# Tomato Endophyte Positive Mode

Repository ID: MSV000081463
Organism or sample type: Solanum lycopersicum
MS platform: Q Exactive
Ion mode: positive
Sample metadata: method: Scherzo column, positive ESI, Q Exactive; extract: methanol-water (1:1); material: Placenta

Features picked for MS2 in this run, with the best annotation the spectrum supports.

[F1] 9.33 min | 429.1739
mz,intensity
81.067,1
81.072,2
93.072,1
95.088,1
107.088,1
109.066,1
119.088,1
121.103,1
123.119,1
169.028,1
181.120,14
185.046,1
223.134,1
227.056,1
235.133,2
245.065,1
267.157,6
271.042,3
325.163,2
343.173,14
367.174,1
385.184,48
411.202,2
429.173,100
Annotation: Likely formula C18H30O10 ([M+Na]+, ion C18H30NaO10+).
Annotated peaks: 429.173 C18H30NaO10+ precursor; 385.184 C17H30NaO8+; 343.173 C15H28NaO7+; 271.042 C9H12NaO8+; 267.157 C13H24NaO4+; 181.120 C9H18NaO2+

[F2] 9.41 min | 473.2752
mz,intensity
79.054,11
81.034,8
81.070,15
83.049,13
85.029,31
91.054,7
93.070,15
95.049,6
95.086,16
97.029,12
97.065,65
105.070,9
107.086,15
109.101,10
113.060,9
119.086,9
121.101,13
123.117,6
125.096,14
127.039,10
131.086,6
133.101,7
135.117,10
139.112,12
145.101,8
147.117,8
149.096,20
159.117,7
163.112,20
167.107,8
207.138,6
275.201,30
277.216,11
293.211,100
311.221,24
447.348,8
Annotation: Composition C24H41O9+; not identified further.
Annotated peaks: 311.221 C18H31O4+; 293.211 C18H29O3+; 277.216 C18H29O2+; 275.201 C18H27O2+; 207.138 C13H19O2+; 167.107 C10H15O2+; 163.112 C11H15O+; 159.117 C12H15+; 149.096 C10H13O+; 147.117 C11H15+; 145.101 C11H13+; 139.112 C9H15O+; 135.117 C10H15+; 133.101 C10H13+; 131.086 C10H11+; 127.039 C6H7O3+; 125.096 C8H13O+; 123.117 C9H15+; 121.101 C9H13+; 119.086 C9H11+; 113.060 C6H9O2+; 109.101 C8H13+; 107.086 C8H11+; 105.070 C8H9+; 97.065 C6H9O+; 97.029 C5H5O2+; 95.086 C7H11+; 95.049 C6H7O+; 93.070 C7H9+; 91.054 C7H7+; 85.029 C4H5O2+; 83.049 C5H7O+; 81.070 C6H9+; 81.034 C5H5O+; 79.054 C6H7+

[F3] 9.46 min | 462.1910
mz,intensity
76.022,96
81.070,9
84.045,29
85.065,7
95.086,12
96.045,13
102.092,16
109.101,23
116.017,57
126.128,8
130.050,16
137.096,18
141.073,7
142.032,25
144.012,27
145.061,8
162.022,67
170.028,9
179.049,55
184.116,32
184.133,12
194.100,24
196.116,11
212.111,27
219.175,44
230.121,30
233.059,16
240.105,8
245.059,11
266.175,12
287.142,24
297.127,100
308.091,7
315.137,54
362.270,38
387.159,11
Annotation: Likely formula C19H31N3O8S ([M+H]+, ion C19H32N3O8S+).
Chance of each structure for C19H31N3O8S [M+H]+: CCCCCC(O)C=C(C=O)NC(CCC(=O)NC(CS)C(=O)NCC(=O)O)C(=O)O 0.19; something else 0.81
Annotated peaks: 387.159 C17H27N2O6S+; 315.137 C14H23N2O4S+; 308.091 C10H18N3O6S+; 297.127 C14H21N2O3S+; 287.142 C13H23N2O3S+; 266.175 C15H24NO3+; 240.105 C12H18NO2S+; 230.121 C11H20NO2S+; 219.175 C15H23O+; 212.111 C11H18NOS+; 196.116 C11H18NS+; 194.100 C11H16NS+; 184.133 C10H18NO2+; 184.116 C10H18NS+; 170.028 C7H8NO2S+; 162.022 C5H8NO3S+; 145.061 C5H9N2O3+; 144.012 C5H6NO2S+; 142.032 C6H8NOS+; 141.073 C8H13S+; 137.096 C9H13O+; 130.050 C5H8NO3+; 126.128 C8H16N+; 116.017 C4H6NOS+; 109.101 C8H13+; 102.092 C5H12NO+; 96.045 C5H6NO+; 95.086 C7H11+; 85.065 C5H9O+; 84.045 C4H6NO+; 81.070 C6H9+; 76.022 C2H6NS+

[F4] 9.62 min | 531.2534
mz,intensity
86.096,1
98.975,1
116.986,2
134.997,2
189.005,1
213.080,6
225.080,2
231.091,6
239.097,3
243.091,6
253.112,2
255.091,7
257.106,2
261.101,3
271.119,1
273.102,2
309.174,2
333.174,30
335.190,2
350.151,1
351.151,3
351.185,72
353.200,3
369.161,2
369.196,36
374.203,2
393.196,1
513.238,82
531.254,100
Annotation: Unknown.

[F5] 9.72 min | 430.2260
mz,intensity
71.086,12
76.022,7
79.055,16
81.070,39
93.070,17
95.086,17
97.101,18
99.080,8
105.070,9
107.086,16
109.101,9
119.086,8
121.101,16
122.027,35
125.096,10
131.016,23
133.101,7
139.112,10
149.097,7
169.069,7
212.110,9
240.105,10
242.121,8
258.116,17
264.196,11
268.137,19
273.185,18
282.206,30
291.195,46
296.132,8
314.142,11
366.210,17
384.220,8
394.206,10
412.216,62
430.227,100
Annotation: Likely formula C21H35NO6S ([M+H]+, ion C21H36NO6S+).
Annotated peaks: 430.227 C21H36NO6S+ precursor; 412.216 C21H34NO5S+; 394.206 C21H32NO4S+; 384.220 C20H34NO4S+; 366.210 C20H32NO3S+; 314.142 C15H24NO4S+; 296.132 C15H22NO3S+; 291.195 C18H27O3+; 282.206 C16H28NO3+; 273.185 C18H25O2+; 268.137 C14H22NO2S+; 264.196 C16H26NO2+; 258.116 C12H20NO3S+; 242.121 C12H20NO2S+; 240.105 C12H18NO2S+; 212.110 C11H18NOS+; 169.069 C9H13OS+; 149.097 C10H13O+; 139.112 C9H15O+; 133.101 C10H13+; 131.016 C5H7O2S+; 125.096 C8H13O+; 122.027 C3H8NO2S+; 121.101 C9H13+; 119.086 C9H11+; 109.101 C8H13+; 107.086 C8H11+; 105.070 C8H9+; 99.080 C6H11O+; 97.101 C7H13+; 95.086 C7H11+; 93.070 C7H9+; 81.070 C6H9+; 79.055 C6H7+; 76.022 C2H6NS+; 71.086 C5H11+
